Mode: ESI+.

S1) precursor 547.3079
173.128 [100] C8H17N2O2+ | 201.123 [79] C9H17N2O3+ | 234.109 [70] | 217.082 [31] | 147.076 [26] C5H11N2O3+ | 130.049 [16] C5H8NO3+ | 197.128 [16] C10H17N2O2+ | 86.097 [16] C5H12N+
215.140 [15] | 235.094 [15] | 187.144 [11] C9H19N2O2+ | 215.103 [10] | 314.208 [10] | 347.190 [9] C14H27N4O6+
What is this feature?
Ion C23H43N6O9+, likely [M+H]+ of C23H42N6O9; structure open. Eluted at 154 s.

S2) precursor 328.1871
183.113 [100] C9H15N2O2+ | 215.138 [21] C10H19N2O3+ | 84.044 [20] C4H6NO+ | 138.091 [17] C8H12NO+ | 184.116 [12] | 155.118 [10] C8H15N2O+ | 118.086 [10] C5H12NO2+ | 229.158 [7]
217.156 [5] | 129.100 [4] C6H13N2O+ | 130.052 [4] | 157.096 [4] | 181.056 [4] | 227.064 [3]
What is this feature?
Tentative composition C15H26N3O5+. Eluted at 168 s.

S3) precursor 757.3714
757.372 [100] precursor | 411.188 [47] | 157.098 [45] C7H13N2O2+ | 524.271 [42] | 185.092 [38] C8H13N2O3+ | 573.289 [21] | 227.103 [20] | 670.339 [18] C29H48N7O11+ loss of C3H5NO2
638.317 [14] C26H48N5O13+ | 496.275 [13] | 324.156 [12] | 282.145 [12] | 412.190 [11] | 525.275 [11]
Identity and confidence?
Ion C32H53N8O13+, likely [M+H]+ of C32H52N8O13; structure open. Eluted at 170 s.

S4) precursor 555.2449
245.113 [100] C10H17N2O5+ | 136.075 [20] C8H10NO+ | 120.080 [14] C8H10N+ | 283.144 [12] C17H19N2O2+ | 246.116 [12]
Which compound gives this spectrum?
Composition C28H35N4O8+; not identified further. Eluted at 189 s.

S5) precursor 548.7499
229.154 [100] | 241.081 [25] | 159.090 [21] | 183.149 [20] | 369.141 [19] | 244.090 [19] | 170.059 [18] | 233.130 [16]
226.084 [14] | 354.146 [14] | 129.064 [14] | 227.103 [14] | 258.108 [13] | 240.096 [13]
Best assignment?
Not annotated. Eluted at 190 s.

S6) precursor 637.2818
341.183 [100] | 350.171 [77] | 244.129 [66] | 217.082 [39] | 185.091 [31] C8H13N2O3+ | 253.121 [27] C17H17O2+ | 342.181 [20] | 157.095 [15]
351.173 [14] | 288.119 [12] C11H18N3O6+ | 245.130 [12] C19H17+ | 314.167 [11] | 267.117 [11] | 169.095 [9] C8H13N2O2+
Best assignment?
Ion C28H41N6O11+, likely [M+H]+ of C28H40N6O11; structure open. Eluted at 198 s.

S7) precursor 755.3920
440.250 [100] | 229.155 [100] C11H21N2O3+ | 244.129 [84] | 212.103 [71] C9H14N3O3+ | 441.253 [28] | 201.123 [14] C9H17N2O3+ | 755.391 [14] precursor | 184.108 [12] C8H14N3O2+
230.158 [12] | 245.133 [12] | 527.246 [11] | 411.261 [9] | 343.197 [9] | 316.149 [9]
Which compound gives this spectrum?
Ion C33H55N8O12+, likely [M+H]+ of C33H54N8O12; structure open. Eluted at 226 s.

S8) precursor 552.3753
229.155 [100] C11H21N2O3+ | 211.144 [47] C11H19N2O2+ | 183.149 [39] C10H19N2O+ | 230.114 [12] | 230.158 [12] | 552.375 [10] precursor | 324.229 [9] C17H30N3O3+ | 337.223 [7] C17H29N4O3+
212.147 [6] | 136.076 [6] C8H10NO+ | 155.081 [5] C7H11N2O2+ | 342.239 [4] | 217.134 [4] C13H17N2O+ | 184.152 [4]
Identity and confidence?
Ion C28H50N5O6+, likely [M+H]+ of C28H49N5O6; structure open. Eluted at 286 s.
Structure candidates for C28H49N5O6 [M+H]+, most likely first: CC(C)CC(N)C(=O)N1CCCC1C(=O)NC(CC(C)C)C(=O)N1CCCC1C(=O)NC(CC(C)C)C(=O)O 11%; CCC(C)C(N)C(=O)N1CCCC1C(=O)NC(C(=O)N1CCCC1C(=O)NC(C(=O)O)C(C)CC)C(C)CC (in silico) 4%; other 85%

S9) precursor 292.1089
247.087 [100] C16H11N2O+ loss of CH3NO | 274.097 [69] C17H12N3O+ loss of H2O | 160.063 [67] | 161.069 [65] C9H9N2O+ | 132.043 [57] C8H6NO+ | 146.060 [43] C9H8NO+ | 264.113 [43] C16H14N3O+ loss of CO | 292.106 [41] precursor
162.054 [33] C9H8NO2+ | 120.044 [24] C7H6NO+ | 248.089 [18] | 265.120 [17] | 275.085 [17] | 233.077 [16]
Identity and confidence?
Ion C17H14N3O2+, likely [M+H]+ of C17H13N3O2; structure open. Eluted at 292 s.

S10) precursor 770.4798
473.275 [100] | 474.279 [27] | 376.223 [13] | 199.145 [9] C10H19N2O2+ | 230.113 [8] | 245.128 [7] C14H17N2O2+ | 770.475 [6] precursor | 428.214 [6]
572.344 [5] C30H46N5O6+ | 475.283 [5] | 197.128 [5] C10H17N2O2+ | 279.171 [4] | 342.180 [4] | 229.154 [4]
Which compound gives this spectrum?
Ion C40H64N7O8+, likely [M+H]+ of C40H63N7O8; structure open. Eluted at 314 s.
Structure candidates for C40H63N7O8 [M+H]+, most likely first: CC(C)CC(NC(=O)C(Cc1ccccc1)NC(=O)C1CCCN1C(=O)C1CCCN1C(=O)C(NC(=O)C(NC(=O)C(N)C(C)C)C(C)C)C(C)C)C(=O)O (in silico) 15%; other 85%

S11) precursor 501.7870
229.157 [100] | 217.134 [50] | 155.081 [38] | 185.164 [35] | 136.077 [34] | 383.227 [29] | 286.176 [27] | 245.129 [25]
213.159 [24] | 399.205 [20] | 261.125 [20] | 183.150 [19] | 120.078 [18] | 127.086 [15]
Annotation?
No confident match or formula. Eluted at 317 s.

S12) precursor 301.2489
84.080 [100] C5H10N+ | 130.087 [83] C6H12NO2+ | 129.101 [55] C6H13N2O+ | 85.084 [15] | 247.120 [15] | 147.113 [14] C6H15N2O2+ | 95.049 [11] | 130.120 [11]
98.978 [9] | 81.073 [9] | 301.251 [8] precursor | 127.040 [8] | 131.094 [7] | 174.049 [7]
Best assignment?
Tentative: Lys-C10:0 (C16H32N2O3, [M+H]+), CCCCCCCCCC(=O)NC(CCCCN)C(=O)O, or a close isomer. Ambiguous: C10:0 N-Acyl Lysine (CCCCCCCCCC(=O)NCCCCC(N)C(=O)O) fits too. Eluted at 320 s.

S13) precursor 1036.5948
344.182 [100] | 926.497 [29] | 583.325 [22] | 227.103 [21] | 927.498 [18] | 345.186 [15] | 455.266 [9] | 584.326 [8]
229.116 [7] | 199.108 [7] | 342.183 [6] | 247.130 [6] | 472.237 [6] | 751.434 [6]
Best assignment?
Unassigned. Eluted at 352 s.

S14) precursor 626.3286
273.135 [100] | 623.030 [99] | 183.149 [79] C10H19N2O+ | 211.145 [69] | 301.130 [63] | 624.037 [37] | 188.046 [29] C9H6N3O2+ | 398.183 [26] C20H24N5O4+
206.055 [21] C9H8N3O3+ | 326.210 [19] C21H28NO2+ | 116.070 [15] C5H10NO2+ | 274.135 [14] C6H20N5O7+ | 541.007 [13] | 360.193 [12]
Identity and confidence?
Ion C31H44N7O7+, likely [M+H]+ of C31H43N7O7; structure open. Eluted at 359 s.

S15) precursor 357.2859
357.287 [100] precursor | 158.092 [95] C6H12N3O2+ | 298.236 [56] C17H32NO3+ loss of CH5N3 | 175.119 [52] C6H15N4O2+ | 116.068 [34] | 340.259 [21] C18H34N3O3+ loss of NH3 | 299.242 [20] | 112.085 [16]
130.095 [14] | 341.265 [12] | 176.121 [12] | 200.203 [12] | 254.247 [11] C16H32NO+ | 159.094 [9]
What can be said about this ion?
Formula C18H36N4O3, ion [M+H]+. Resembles Arg-C12:0 (CCCCCCCCCCCC(=O)NC(CCCN=C(N)N)C(=O)O) but not peak for peak; possibly an isomer. Chain isomers are possible. Eluted at 359 s.

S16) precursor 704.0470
644.007 [100] C15H16F2N3O23+ loss of C3H5F | 645.011 [14] | 171.080 [10] | 646.759 [8] | 181.100 [8] | 273.120 [8] | 164.047 [7] | 129.101 [7] C6H13N2O+
158.093 [7] | 573.187 [7] | 456.926 [7] | 189.011 [7] | 288.927 [6] C2F3O13+ | 374.806 [6]
Annotation?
Formula only (level 4): C18H20F3N3O23, [M+H]+. Eluted at 445 s.

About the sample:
Organism: Staphylococcus aureus
Mass spectrometer: impact
Sample: time: 4.0 h; medium: CA-MHB; method: positive polarity, MS2; strain: TCH1516
Study: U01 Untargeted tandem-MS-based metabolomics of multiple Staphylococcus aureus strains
